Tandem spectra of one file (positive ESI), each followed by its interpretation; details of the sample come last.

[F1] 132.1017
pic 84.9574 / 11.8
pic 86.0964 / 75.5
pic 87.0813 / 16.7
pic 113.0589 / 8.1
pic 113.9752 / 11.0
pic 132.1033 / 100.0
C6H14NO2+; most likely C6H13NO2 as [M+H]+. No structure assigned. tR 2.0 min.
Peaks:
  m/z 86.0964 C5H12N+
  m/z 87.0813 C5H11O+
  m/z 132.1033 precursor

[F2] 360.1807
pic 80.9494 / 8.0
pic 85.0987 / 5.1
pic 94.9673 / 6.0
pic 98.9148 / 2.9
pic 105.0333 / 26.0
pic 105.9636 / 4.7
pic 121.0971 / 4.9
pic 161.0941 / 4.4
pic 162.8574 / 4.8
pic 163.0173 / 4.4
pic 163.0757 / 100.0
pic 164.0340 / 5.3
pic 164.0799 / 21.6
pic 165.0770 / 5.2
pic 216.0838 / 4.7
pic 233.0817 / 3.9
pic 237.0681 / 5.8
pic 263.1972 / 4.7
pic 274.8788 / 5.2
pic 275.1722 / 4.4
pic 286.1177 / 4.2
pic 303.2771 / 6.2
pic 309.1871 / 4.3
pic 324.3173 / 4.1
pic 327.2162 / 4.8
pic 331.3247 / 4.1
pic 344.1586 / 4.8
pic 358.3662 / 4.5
The ion is C20H26NO5+. tR 7.8 min.
Peaks:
  m/z 105.0333 C7H5O+
  m/z 163.0757 C10H11O2+
  m/z 164.0340 C8H6NO3+

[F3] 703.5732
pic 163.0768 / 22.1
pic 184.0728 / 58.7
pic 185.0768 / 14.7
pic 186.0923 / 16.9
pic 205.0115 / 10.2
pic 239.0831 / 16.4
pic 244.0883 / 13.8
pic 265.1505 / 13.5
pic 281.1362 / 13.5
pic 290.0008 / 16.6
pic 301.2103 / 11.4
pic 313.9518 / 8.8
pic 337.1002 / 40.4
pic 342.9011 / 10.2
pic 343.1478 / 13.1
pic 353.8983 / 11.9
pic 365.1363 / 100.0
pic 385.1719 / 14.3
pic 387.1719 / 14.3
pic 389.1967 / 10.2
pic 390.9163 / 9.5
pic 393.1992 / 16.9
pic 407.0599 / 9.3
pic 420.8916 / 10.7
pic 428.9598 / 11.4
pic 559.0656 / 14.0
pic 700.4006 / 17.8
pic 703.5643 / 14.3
[M+H]+ of SM 34:1;O2, C39H79N2O6P (rule-based lipid annotation). tR 7.2 min.
Peaks:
  m/z 184.0728 C5H15NO4P+
  m/z 186.0923 C12H12NO+
  m/z 239.0831 C12H16O3P+

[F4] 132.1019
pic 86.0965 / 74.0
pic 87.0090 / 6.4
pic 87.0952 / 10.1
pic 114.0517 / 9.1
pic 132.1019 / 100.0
C6H14NO2+; most likely C6H13NO2 as [M+H]+. No structure assigned. Class: Carboxylic acids and derivatives. tR 4.9 min.
Structure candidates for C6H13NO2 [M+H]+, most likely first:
  Leucine, CC(C)CC(N)C(=O)O 0.26
  not listed 0.74
Peaks:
  m/z 86.0965 C5H12N+
  m/z 132.1019 precursor

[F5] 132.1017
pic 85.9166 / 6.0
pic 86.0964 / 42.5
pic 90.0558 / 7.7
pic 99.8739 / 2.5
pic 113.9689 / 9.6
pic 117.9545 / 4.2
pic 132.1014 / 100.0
C6H14NO2+; most likely C6H13NO2 as [M+H]+. No structure assigned. Class: Carboxylic acids and derivatives. tR 7.2 min.
Structure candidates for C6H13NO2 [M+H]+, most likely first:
  Leucine, CC(C)CC(N)C(=O)O 0.24
  2-(propylamino)propanoic acid, CCCNC(C)C(=O)O 0.04
  2-(propan-2-ylamino)propanoic acid, CC(C)NC(C)C(=O)O 0.04
  not listed 0.68
Peaks:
  m/z 86.0964 C5H12N+
  m/z 90.0558 C3H8NO2+
  m/z 132.1014 precursor

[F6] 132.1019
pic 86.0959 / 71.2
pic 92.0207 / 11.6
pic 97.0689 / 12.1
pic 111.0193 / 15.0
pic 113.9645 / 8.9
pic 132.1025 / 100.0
C6H14NO2+; most likely C6H13NO2 as [M+H]+. No structure assigned. Class: Carboxylic acids and derivatives. tR 2.0 min.
Structure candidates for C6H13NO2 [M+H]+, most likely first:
  Leucine, CC(C)CC(N)C(=O)O 0.11
  Isoleucine, CCC(C)C(N)C(=O)O 0.05
  not listed 0.84
Peaks:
  m/z 86.0959 C5H12N+
  m/z 132.1025 precursor

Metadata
Organism or sample type: Homo sapiens
MS platform: maXis
Preparation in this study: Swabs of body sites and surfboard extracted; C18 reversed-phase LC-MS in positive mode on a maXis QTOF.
Sample: material: skin swab: Ear; method: C18 reversed phase, positive mode, maXis
Data set: Surferbiome Ireland
Repository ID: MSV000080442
